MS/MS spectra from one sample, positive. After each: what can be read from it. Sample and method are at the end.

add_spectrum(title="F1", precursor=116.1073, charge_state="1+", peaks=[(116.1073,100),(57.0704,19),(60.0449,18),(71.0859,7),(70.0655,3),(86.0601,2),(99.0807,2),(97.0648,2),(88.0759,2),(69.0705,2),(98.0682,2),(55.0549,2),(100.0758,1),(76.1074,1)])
Composition C6H14NO+; not identified further. RT = 123 s.
Peaks: 116.1073 C6H14NO+ (precursor); 100.0758 C5H10NO+ (CH4 lost); 99.0807 C6H11O+ (NH3 lost); 88.0759 C4H10NO+ (C2H4 lost); 86.0601 C4H8NO+ (C2H6 lost); 71.0859 C5H11+ (CH3NO lost); 70.0655 C4H8N+ (C2H6O lost); 69.0705 C5H9+ (CH5NO lost); 60.0449 C2H6NO+ (C4H8 lost); 57.0704 C4H9+ (C2H5NO lost); 55.0549 C4H7+ (C2H7NO lost)

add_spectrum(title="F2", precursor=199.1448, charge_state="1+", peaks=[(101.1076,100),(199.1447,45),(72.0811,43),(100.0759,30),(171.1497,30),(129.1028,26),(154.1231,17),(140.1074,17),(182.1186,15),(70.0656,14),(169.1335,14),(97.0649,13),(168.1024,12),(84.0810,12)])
Best ion formula, uncertain: C10H19N2O2+. RT = 125 s.
Peaks: 199.1447 C10H19N2O2+ (precursor); 182.1186 C10H16NO2+ (NH3 lost); 171.1497 C9H19N2O+ (CO lost); 169.1335 C9H17N2O+ (CH2O lost); 168.1024 C9H14NO2+ (CH5N lost); 154.1231 C9H16NO+ (CH3NO lost); 140.1074 C8H14NO+ (C2H5NO lost); 129.1028 C6H13N2O+ (C4H6O lost); 101.1076 C5H13N2+ (C5H6O2 lost); 100.0759 C5H10NO+ (C5H9NO lost); 97.0649 C6H9O+; 84.0810 C5H10N+; 72.0811 C4H10N+; 70.0656 C4H8N+

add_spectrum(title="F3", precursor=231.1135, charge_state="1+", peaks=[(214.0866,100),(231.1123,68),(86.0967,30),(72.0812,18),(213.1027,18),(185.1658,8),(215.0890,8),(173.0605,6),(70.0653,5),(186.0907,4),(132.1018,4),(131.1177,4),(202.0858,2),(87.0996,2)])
Likely formula C13H14N2O2 ([M+H]+, ion C13H15N2O2+). RT = 126 s.
Peaks: 231.1123 C13H15N2O2+ (precursor); 214.0866 C13H12NO2+ (NH3 lost); 213.1027 C13H13N2O+ (H2O lost); 173.0605 C11H9O2+ (C2H6N2 lost); 72.0812 C4H10N+; 70.0653 C4H8N+

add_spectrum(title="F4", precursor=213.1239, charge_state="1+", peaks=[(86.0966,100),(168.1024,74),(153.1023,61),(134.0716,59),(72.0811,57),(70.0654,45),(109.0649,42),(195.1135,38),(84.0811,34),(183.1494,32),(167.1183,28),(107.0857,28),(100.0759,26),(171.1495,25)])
Likely formula C10H16N2O3 ([M+H]+, ion C10H17N2O3+). RT = 127 s.
Peaks: 195.1135 C10H15N2O2+ (H2O lost); 168.1024 C9H14NO2+ (CH3NO lost); 167.1183 C9H15N2O+ (CH2O2 lost); 153.1023 C8H13N2O+ (C2H4O2 lost); 109.0649 C7H9O+; 107.0857 C8H11+; 100.0759 C5H10NO+; 86.0966 C5H12N+; 84.0811 C5H10N+; 72.0811 C4H10N+; 70.0654 C4H8N+

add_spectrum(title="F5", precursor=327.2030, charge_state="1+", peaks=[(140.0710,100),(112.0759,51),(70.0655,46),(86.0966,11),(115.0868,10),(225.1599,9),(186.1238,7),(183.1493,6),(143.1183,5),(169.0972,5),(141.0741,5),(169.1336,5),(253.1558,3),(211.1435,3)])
Likely formula C15H26N4O4 ([M+H]+, ion C15H27N4O4+). Class: Polypeptides. RT = 128 s.
Peaks: 225.1599 C12H21N2O2+; 186.1238 C8H16N3O2+; 183.1493 C10H19N2O+; 169.1336 C9H17N2O+; 169.0972 C8H13N2O2+; 143.1183 C7H15N2O+; 140.0710 C7H10NO2+; 115.0868 C5H11N2O+; 112.0759 C6H10NO+; 86.0966 C5H12N+; 70.0655 C4H8N+

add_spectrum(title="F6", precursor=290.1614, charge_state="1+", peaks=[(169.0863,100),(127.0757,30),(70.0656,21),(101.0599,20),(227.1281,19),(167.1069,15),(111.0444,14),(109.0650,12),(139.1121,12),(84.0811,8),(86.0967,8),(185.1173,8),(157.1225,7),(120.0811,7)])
Composition C13H24NO6+; not identified further. RT = 128 s.
Peaks: 227.1281 C12H19O4+ (CH5NO2 lost); 185.1173 C10H17O3+; 169.0863 C9H13O3+; 167.1069 C10H15O2+; 157.1225 C9H17O2+; 139.1121 C9H15O+; 127.0757 C7H11O2+; 111.0444 C6H7O2+; 109.0650 C7H9O+; 101.0599 C5H9O2+

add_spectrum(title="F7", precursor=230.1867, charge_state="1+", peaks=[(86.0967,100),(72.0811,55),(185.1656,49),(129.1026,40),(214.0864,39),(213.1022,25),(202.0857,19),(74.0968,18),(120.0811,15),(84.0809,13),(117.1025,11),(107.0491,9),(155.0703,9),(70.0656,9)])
Likely formula C11H23N3O2 ([M+H]+, ion C11H24N3O2+). Class: Carboxylic acids and derivatives. RT = 128 s.
Peaks: 185.1656 C10H21N2O+ (CH3NO lost); 129.1026 C6H13N2O+; 120.0811 C8H10N+; 117.1025 C5H13N2O+; 107.0491 C7H7O+; 86.0967 C5H12N+; 84.0809 C5H10N+; 74.0968 C4H12N+; 72.0811 C4H10N+; 70.0656 C4H8N+

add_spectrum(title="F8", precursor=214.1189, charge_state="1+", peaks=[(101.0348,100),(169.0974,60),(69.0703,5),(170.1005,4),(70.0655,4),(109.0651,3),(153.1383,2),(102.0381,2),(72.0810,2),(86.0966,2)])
Likely formula C9H15N3O3 ([M+H]+, ion C9H16N3O3+). RT = 130 s.
Peaks: 169.0974 C8H13N2O2+ (CH3NO lost); 101.0348 C3H5N2O2+; 70.0655 C4H8N+; 69.0703 C5H9+

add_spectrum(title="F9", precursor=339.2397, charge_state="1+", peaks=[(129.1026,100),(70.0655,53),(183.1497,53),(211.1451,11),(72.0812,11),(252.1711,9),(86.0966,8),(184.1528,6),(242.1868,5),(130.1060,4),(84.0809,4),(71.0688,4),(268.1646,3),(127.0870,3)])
Likely formula C17H30N4O3 ([M+H]+, ion C17H31N4O3+). Class: Carboxylic acids and derivatives. RT = 130 s.
Peaks: 252.1711 C13H22N3O2+ (C4H9NO lost); 242.1868 C12H24N3O2+ (C5H7NO lost); 211.1451 C11H19N2O2+; 183.1497 C10H19N2O+; 129.1026 C6H13N2O+; 86.0966 C5H12N+; 72.0812 C4H10N+; 70.0655 C4H8N+

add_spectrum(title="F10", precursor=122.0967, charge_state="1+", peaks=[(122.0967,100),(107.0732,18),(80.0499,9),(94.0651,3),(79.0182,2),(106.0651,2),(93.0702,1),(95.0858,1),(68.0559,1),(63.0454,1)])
Composition C8H12N+; not identified further. RT = 130 s.
Peaks: 122.0967 C8H12N+ (precursor); 107.0732 C7H9N+•; 106.0651 C7H8N+ (CH4 lost); 95.0858 C7H11+ (HCN lost); 94.0651 C6H8N+ (C2H4 lost); 93.0702 C7H9+ (CH3N lost); 80.0499 C5H6N+ (C3H6 lost)

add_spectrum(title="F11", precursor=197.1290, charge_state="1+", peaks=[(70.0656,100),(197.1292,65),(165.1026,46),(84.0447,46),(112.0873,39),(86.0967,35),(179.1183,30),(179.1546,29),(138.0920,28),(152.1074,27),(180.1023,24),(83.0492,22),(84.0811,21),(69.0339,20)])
Composition C10H17N2O2+; not identified further. RT = 131 s.
Peaks: 197.1292 C10H17N2O2+ (precursor); 180.1023 C10H14NO2+ (NH3 lost); 179.1183 C10H15N2O+ (H2O lost); 165.1026 C9H13N2O+ (CH4O lost); 152.1074 C9H14NO+ (CH3NO lost); 138.0920 C8H12NO+ (C2H5NO lost); 86.0967 C5H12N+; 84.0811 C5H10N+; 84.0447 C4H6NO+; 83.0492 C5H7O+; 70.0656 C4H8N+; 69.0339 C4H5O+

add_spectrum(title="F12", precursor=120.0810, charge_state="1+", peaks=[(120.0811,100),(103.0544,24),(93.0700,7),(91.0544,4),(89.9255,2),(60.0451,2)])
Composition C8H10N+; not identified further. RT = 131 s.
Peaks: 120.0811 C8H10N+ (precursor); 103.0544 C8H7+ (NH3 lost); 93.0700 C7H9+ (HCN lost); 91.0544 C7H7+ (CH3N lost)

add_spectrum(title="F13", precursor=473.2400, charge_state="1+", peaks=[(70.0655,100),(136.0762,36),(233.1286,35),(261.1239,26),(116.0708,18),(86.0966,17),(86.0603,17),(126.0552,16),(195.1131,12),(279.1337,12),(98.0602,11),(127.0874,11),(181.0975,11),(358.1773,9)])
Likely formula C24H32N4O6 ([M+H]+, ion C24H33N4O6+). RT = 132 s.
Peaks: 358.1773 C19H24N3O4+; 279.1337 C14H19N2O4+; 261.1239 C14H17N2O3+; 233.1286 C13H17N2O2+; 195.1131 C10H15N2O2+; 181.0975 C9H13N2O2+; 136.0762 C8H10NO+; 127.0874 C6H11N2O+; 126.0552 C6H8NO2+; 116.0708 C5H10NO2+; 98.0602 C5H8NO+; 86.0966 C5H12N+; 86.0603 C4H8NO+; 70.0655 C4H8N+
Structure candidates for C24H32N4O6 [M+H]+, most likely first: O=C(O)C1CCCN1C(=O)C(Cc1ccc(O)cc1)NC(=O)C1CCCN1C(=O)C1CCCN1 (in silico), p=13%; not listed, p=87%

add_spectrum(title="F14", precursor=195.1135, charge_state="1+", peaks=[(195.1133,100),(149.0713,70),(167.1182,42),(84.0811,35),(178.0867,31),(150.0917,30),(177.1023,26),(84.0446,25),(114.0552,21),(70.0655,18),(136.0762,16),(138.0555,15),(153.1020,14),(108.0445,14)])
Composition C10H15N2O2+; not identified further. RT = 133 s.
Peaks: 195.1133 C10H15N2O2+ (precursor); 178.0867 C10H12NO2+ (NH3 lost); 177.1023 C10H13N2O+ (H2O lost); 167.1182 C9H15N2O+ (CO lost); 153.1020 C8H13N2O+ (C2H2O lost); 150.0917 C9H12NO+ (CH3NO lost); 149.0713 C8H9N2O+ (C2H6O lost); 138.0555 C7H8NO2+ (C3H7N lost); 136.0762 C8H10NO+ (C2H5NO lost); 114.0552 C5H8NO2+ (C5H7N lost); 108.0445 C6H6NO+ (C4H9NO lost); 84.0811 C5H10N+; 84.0446 C4H6NO+; 70.0655 C4H8N+

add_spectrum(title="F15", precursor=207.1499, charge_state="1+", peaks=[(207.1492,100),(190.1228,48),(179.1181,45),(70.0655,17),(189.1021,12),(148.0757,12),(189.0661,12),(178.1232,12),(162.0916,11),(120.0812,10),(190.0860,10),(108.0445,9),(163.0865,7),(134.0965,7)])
Composition C12H19N2O+; not identified further. RT = 135 s.
Peaks: 207.1492 C12H19N2O+ (precursor); 190.1228 C12H16NO+ (NH3 lost); 179.1181 C10H15N2O+ (C2H4 lost); 178.1232 C11H16NO+ (CH3N lost); 163.0865 C9H11N2O+ (C3H8 lost); 162.0916 C10H12NO+ (C2H7N lost); 148.0757 C9H10NO+ (C3H9N lost); 134.0965 C9H12N+ (C3H7NO lost); 120.0812 C8H10N+ (C4H9NO lost); 108.0445 C6H6NO+ (C6H13N lost); 70.0655 C4H8N+

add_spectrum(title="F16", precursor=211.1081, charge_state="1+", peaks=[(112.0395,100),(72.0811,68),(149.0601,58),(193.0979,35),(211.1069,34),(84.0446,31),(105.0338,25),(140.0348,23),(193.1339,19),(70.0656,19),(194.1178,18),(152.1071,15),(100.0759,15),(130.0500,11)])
Composition C10H15N2O3+; not identified further. RT = 137 s.
Peaks: 211.1069 C10H15N2O3+ (precursor); 193.0979 C10H13N2O2+ (H2O lost); 152.1071 C9H14NO+ (CHNO2 lost); 149.0601 C9H9O2+ (CH6N2O lost); 140.0348 C6H6NO3+ (C4H9N lost); 130.0500 C5H8NO3+ (C5H7N lost); 112.0395 C5H6NO2+ (C5H9NO lost); 105.0338 C7H5O+; 100.0759 C5H10NO+; 84.0446 C4H6NO+; 72.0811 C4H10N+; 70.0656 C4H8N+

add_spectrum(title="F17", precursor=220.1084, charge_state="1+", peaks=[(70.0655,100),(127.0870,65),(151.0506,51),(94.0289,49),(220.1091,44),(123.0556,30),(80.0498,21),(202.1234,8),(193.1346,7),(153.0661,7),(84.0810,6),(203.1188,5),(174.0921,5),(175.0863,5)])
Likely formula C11H13N3O2 ([M+H]+, ion C11H14N3O2+). Class: Carboxylic acids and derivatives. RT = 137 s.
Peaks: 220.1091 C11H14N3O2+ (precursor); 175.0863 C10H11N2O+ (CH3NO lost); 153.0661 C7H9N2O2+ (C4H5N lost); 151.0506 C7H7N2O2+ (C4H7N lost); 127.0870 C6H11N2O+ (C5H3NO lost); 123.0556 C6H7N2O+ (C5H7NO lost); 94.0289 C5H4NO+; 84.0810 C5H10N+; 80.0498 C5H6N+; 70.0655 C4H8N+
Structure candidates for C11H13N3O2 [M+H]+, most likely first: O=C(c1ccc[nH]1)N1CC(=O)N(C2CC2)C1 (in silico), p=13%; not listed, p=87%

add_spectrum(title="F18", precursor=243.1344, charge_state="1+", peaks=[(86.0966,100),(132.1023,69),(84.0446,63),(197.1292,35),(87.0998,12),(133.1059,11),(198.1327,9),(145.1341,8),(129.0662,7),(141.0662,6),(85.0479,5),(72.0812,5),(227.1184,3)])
Level 3: related to the [M+H]+ ion of Pyroglutamylvaline, CC(C)C(NC(=O)C1CCC(=O)N1)C(=O)O, with +CH2 (+14.0157 Da). So [M+H]+ of C11H18N2O4. Probably one more CH2 (methylated form or homolog); the site is not known. The formula is firmer than the structure. RT = 137 s.
Peaks: 197.1292 C10H17N2O2+ (CH2O2 lost); 132.1023 C6H14NO2+; 129.0662 C5H9N2O2+; 86.0966 C5H12N+; 84.0446 C4H6NO+; 72.0812 C4H10N+

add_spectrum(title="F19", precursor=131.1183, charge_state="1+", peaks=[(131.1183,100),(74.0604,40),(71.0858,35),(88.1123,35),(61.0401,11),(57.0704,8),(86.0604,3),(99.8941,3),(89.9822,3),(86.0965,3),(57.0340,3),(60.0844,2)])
Likely formula C6H14N2O ([M+H]+, ion C6H15N2O+). Class: Organic carbonic acids and derivatives. RT = 138 s.
Peaks: 131.1183 C6H15N2O+ (precursor); 88.1123 C5H14N+ (HNCO lost); 86.0965 C5H12N+ (CH3NO lost); 86.0604 C4H8NO+ (C2H7N lost); 74.0604 C3H8NO+ (C3H7N lost); 71.0858 C5H11+ (CH4N2O lost); 57.0704 C4H9+ (C2H6N2O lost); 57.0340 C3H5O+ (C3H10N2 lost)
Structure candidates for C6H14N2O [M+H]+, most likely first: pentylurea, CCCCCNC(N)=O, p=21%; 3-methylbutylurea, CC(C)CCNC(N)=O, p=4%; not listed, p=75%

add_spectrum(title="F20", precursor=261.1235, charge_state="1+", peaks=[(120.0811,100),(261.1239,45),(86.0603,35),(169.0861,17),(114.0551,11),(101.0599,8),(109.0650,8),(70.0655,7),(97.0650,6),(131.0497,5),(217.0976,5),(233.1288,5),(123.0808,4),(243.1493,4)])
Composition C14H17N2O3+; not identified further. Class: Carboxylic acids and derivatives. RT = 140 s.
Peaks: 261.1239 C14H17N2O3+ (precursor); 233.1288 C13H17N2O2+ (CO lost); 217.0976 C12H13N2O2+ (C2H4O lost); 169.0861 C9H13O3+ (C5H4N2 lost); 131.0497 C9H7O+; 123.0808 C8H11O+; 120.0811 C8H10N+; 114.0551 C5H8NO2+; 109.0650 C7H9O+; 101.0599 C5H9O2+; 97.0650 C6H9O+; 86.0603 C4H8NO+; 70.0655 C4H8N+

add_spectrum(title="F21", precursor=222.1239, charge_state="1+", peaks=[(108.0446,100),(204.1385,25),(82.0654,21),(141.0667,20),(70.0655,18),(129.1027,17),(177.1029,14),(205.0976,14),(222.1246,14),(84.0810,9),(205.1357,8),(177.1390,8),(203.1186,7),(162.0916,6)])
Likely formula C11H15N3O2 ([M+H]+, ion C11H16N3O2+). RT = 143 s.
Peaks: 222.1246 C11H16N3O2+ (precursor); 205.0976 C11H13N2O2+ (NH3 lost); 177.1029 C10H13N2O+ (CH3NO lost); 162.0916 C10H12NO+ (CH4N2O lost); 141.0667 C6H9N2O2+ (C5H7N lost); 129.1027 C6H13N2O+ (C5H3NO lost); 108.0446 C6H6NO+; 84.0810 C5H10N+; 82.0654 C5H8N+; 70.0655 C4H8N+

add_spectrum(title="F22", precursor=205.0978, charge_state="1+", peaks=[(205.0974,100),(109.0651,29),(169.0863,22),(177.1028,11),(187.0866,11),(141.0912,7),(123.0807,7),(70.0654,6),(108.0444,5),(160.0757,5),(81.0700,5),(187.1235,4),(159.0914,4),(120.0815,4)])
Composition C11H13N2O2+; not identified further. RT = 146 s.
Peaks: 205.0974 C11H13N2O2+ (precursor); 187.0866 C11H11N2O+ (H2O lost); 177.1028 C10H13N2O+ (CO lost); 160.0757 C10H10NO+ (CH3NO lost); 159.0914 C10H11N2+ (CH2O2 lost); 123.0807 C8H11O+ (C3H2N2O lost); 120.0815 C8H10N+ (C3H3NO2 lost); 109.0651 C7H9O+ (C4H4N2O lost); 108.0444 C6H6NO+ (C5H7NO lost); 81.0700 C6H9+; 70.0654 C4H8N+

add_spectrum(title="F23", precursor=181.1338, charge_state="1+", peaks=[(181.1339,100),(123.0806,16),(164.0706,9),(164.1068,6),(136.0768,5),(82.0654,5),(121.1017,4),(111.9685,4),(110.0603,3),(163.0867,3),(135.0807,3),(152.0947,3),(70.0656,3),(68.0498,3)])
Composition C10H17N2O+; not identified further. RT = 147 s.
Peaks: 181.1339 C10H17N2O+ (precursor); 164.1068 C10H14NO+ (NH3 lost); 152.0947 C8H12N2O+•; 136.0768 C8H10NO+ (C2H7N lost); 135.0807 C9H11O+ (CH6N2 lost); 123.0806 C8H11O+ (C2H6N2 lost); 121.1017 C9H13+ (CH4N2O lost); 110.0603 C6H8NO+ (C4H9N lost); 82.0654 C5H8N+ (C5H9NO lost); 70.0656 C4H8N+; 68.0498 C4H6N+

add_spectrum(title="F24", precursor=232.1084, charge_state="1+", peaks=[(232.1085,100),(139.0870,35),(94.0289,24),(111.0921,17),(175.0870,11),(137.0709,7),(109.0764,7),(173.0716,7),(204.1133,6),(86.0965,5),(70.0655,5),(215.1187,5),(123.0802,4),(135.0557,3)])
Likely formula C12H13N3O2 ([M+H]+, ion C12H14N3O2+). RT = 147 s.
Peaks: 232.1085 C12H14N3O2+ (precursor); 204.1133 C11H14N3O+ (CO lost); 175.0870 C10H11N2O+ (C2H3NO lost); 173.0716 C10H9N2O+ (C2H5NO lost); 139.0870 C7H11N2O+ (C5H3NO lost); 137.0709 C7H9N2O+ (C5H5NO lost); 135.0557 C7H7N2O+ (C5H7NO lost); 123.0802 C8H11O+; 111.0921 C6H11N2+; 109.0764 C6H9N2+; 94.0289 C5H4NO+; 70.0655 C4H8N+

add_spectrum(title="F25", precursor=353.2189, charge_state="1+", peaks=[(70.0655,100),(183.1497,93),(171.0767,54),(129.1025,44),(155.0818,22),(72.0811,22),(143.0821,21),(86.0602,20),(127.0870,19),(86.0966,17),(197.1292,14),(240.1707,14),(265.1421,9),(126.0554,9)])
Likely formula C17H28N4O4 ([M+H]+, ion C17H29N4O4+). RT = 148 s.
Peaks: 240.1707 C12H22N3O2+; 197.1292 C10H17N2O2+; 183.1497 C10H19N2O+; 171.0767 C7H11N2O3+; 155.0818 C7H11N2O2+; 143.0821 C6H11N2O2+; 129.1025 C6H13N2O+; 127.0870 C6H11N2O+; 126.0554 C6H8NO2+; 86.0966 C5H12N+; 86.0602 C4H8NO+; 72.0811 C4H10N+; 70.0655 C4H8N+

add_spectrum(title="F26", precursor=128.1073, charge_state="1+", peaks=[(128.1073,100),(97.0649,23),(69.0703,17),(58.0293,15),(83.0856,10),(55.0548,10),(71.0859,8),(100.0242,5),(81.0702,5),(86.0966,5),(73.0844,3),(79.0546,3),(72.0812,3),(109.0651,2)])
Composition C7H14NO+; not identified further. RT = 150 s.
Peaks: 128.1073 C7H14NO+ (precursor); 97.0649 C6H9O+ (CH5N lost); 86.0966 C5H12N+ (C2H2O lost); 83.0856 C6H11+ (CH3NO lost); 81.0702 C6H9+ (CH5NO lost); 79.0546 C6H7+ (CH7NO lost); 72.0812 C4H10N+ (C3H4O lost); 71.0859 C5H11+ (C2H3NO lost); 69.0703 C5H9+ (C2H5NO lost); 58.0293 C2H4NO+ (C5H10 lost); 55.0548 C4H7+ (C3H7NO lost)

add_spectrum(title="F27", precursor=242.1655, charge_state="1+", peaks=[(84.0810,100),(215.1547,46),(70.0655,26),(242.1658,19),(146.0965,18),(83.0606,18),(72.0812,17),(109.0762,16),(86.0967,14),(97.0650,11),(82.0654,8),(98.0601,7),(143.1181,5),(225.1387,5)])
Best ion formula, uncertain: C15H20N3+. RT = 150 s.
Peaks: 242.1658 C15H20N3+ (precursor); 225.1387 C15H17N2+ (NH3 lost); 215.1547 C14H19N2+ (HCN lost); 146.0965 C10H12N+ (C5H8N2 lost); 109.0762 C6H9N2+; 86.0967 C5H12N+; 84.0810 C5H10N+; 83.0606 C4H7N2+; 82.0654 C5H8N+; 72.0812 C4H10N+; 70.0655 C4H8N+

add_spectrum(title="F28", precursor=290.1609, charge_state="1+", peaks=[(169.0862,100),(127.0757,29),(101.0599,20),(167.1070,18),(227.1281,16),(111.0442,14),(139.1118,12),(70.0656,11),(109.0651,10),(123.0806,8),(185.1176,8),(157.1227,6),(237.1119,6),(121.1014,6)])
Likely formula C13H20O6 ([M+NH4]+, ion C13H24NO6+). RT = 153 s.
Peaks: 237.1119 C13H17O4+ (2 H2O + NH3 lost); 227.1281 C12H19O4+ (CH5NO2 lost); 185.1176 C10H17O3+; 169.0862 C9H13O3+; 167.1070 C10H15O2+; 157.1227 C9H17O2+; 139.1118 C9H15O+; 127.0757 C7H11O2+; 123.0806 C8H11O+; 121.1014 C9H13+; 111.0442 C6H7O2+; 109.0651 C7H9O+; 101.0599 C5H9O2+
Structure candidates for C13H20O6 [M+NH4]+, most likely first: 6,8-dioxotridecanedioic acid, O=C(O)CCCCC(=O)CC(=O)CCCCC(=O)O, p=5%; CCC1CC(=O)OC(C)CC(=O)OC(C)CC(=O)O1, p=3%; CC(C)(CC(=O)CC(=O)CC(C)(C)C(=O)O)C(=O)O (in silico), p=3%; not listed, p=89%

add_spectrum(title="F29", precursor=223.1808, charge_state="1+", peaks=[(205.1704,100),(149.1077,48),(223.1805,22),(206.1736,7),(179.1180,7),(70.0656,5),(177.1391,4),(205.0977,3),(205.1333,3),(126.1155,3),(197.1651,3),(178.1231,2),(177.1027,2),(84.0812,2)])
Likely formula C13H22N2O ([M+H]+, ion C13H23N2O+). RT = 153 s.
Peaks: 223.1805 C13H23N2O+ (precursor); 205.1704 C13H21N2+ (H2O lost); 179.1180 C10H15N2O+ (C3H8 lost); 149.1077 C9H13N2+ (C4H10O lost); 70.0656 C4H8N+

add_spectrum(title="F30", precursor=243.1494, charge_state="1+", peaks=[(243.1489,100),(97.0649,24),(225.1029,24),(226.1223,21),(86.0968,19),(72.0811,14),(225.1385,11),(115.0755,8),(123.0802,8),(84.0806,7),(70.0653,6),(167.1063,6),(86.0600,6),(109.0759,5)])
Composition C15H19N2O+; not identified further. RT = 153 s.
Peaks: 243.1489 C15H19N2O+ (precursor); 226.1223 C15H16NO+ (NH3 lost); 225.1385 C15H17N2+ (H2O lost); 123.0802 C8H11O+; 109.0759 C6H9N2+; 97.0649 C6H9O+; 86.0968 C5H12N+; 86.0600 C4H8NO+; 84.0806 C5H10N+; 72.0811 C4H10N+; 70.0653 C4H8N+

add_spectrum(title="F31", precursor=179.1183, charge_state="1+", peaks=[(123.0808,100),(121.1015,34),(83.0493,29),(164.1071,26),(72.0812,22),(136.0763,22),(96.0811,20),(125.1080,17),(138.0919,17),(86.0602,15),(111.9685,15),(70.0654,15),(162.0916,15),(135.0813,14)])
Composition C10H15N2O+; not identified further. RT = 155 s.
Peaks: 162.0916 C10H12NO+ (NH3 lost); 138.0919 C8H12NO+ (C2H3N lost); 136.0763 C8H10NO+ (C2H5N lost); 135.0813 C9H11O+ (CH4N2 lost); 125.1080 C7H13N2+ (C3H2O lost); 123.0808 C8H11O+ (C2H4N2 lost); 121.1015 C9H13+ (CH2N2O lost); 96.0811 C6H10N+ (C4H5NO lost); 86.0602 C4H8NO+ (C6H7N lost); 83.0493 C5H7O+ (C5H8N2 lost); 72.0812 C4H10N+; 70.0654 C4H8N+

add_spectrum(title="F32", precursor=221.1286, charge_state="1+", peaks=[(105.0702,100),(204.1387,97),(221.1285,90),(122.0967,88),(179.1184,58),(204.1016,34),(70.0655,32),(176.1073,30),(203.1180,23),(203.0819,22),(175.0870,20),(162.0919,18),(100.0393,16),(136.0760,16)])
Likely formula C12H16N2O2 ([M+H]+, ion C12H17N2O2+). RT = 155 s.
Peaks: 221.1285 C12H17N2O2+ (precursor); 204.1016 C12H14NO2+ (NH3 lost); 203.1180 C12H15N2O+ (H2O lost); 179.1184 C10H15N2O+ (C2H2O lost); 176.1073 C11H14NO+ (CH3NO lost); 175.0870 C10H11N2O+ (C2H6O lost); 162.0919 C10H12NO+ (C2H5NO lost); 136.0760 C8H10NO+ (C4H7NO lost); 122.0967 C8H12N+ (C4H5NO2 lost); 105.0702 C8H9+; 100.0393 C4H6NO2+; 70.0655 C4H8N+

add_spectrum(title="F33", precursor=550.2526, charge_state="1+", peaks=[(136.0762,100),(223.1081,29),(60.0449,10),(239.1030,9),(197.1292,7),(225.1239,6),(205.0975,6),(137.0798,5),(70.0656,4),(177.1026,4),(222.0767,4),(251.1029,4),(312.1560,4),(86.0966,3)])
Likely formula C25H35N5O9 ([M+H]+, ion C25H36N5O9+). Class: Polypeptides. RT = 155 s.
Peaks: 239.1030 C11H15N2O4+; 225.1239 C11H17N2O3+; 223.1081 C11H15N2O3+; 205.0975 C11H13N2O2+; 197.1292 C10H17N2O2+; 177.1026 C10H13N2O+; 136.0762 C8H10NO+; 70.0656 C4H8N+; 60.0449 C2H6NO+
Structure candidates for C25H35N5O9 [M+H]+, most likely first: CC(C)CC(NC(=O)C1CCC(=O)N1)C(=O)NC(CO)C(=O)NC(Cc1ccc(O)cc1)C(=O)NCC(=O)O (in silico), p=12%; CCC(C)C(NC(=O)C1CCC(=O)N1)C(=O)NC(CO)C(=O)NC(Cc1ccc(O)cc1)C(=O)NCC(=O)O (in silico), p=4%; not listed, p=84%

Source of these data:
Organism: Homo sapiens
Mass spectrometer: Q Exactive
Treatment: hydrogen peroxide bleaching
Method: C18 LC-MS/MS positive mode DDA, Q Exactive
Material: tooth crown (enamel and dentin)
Title: phase 3 300 human teeth samples
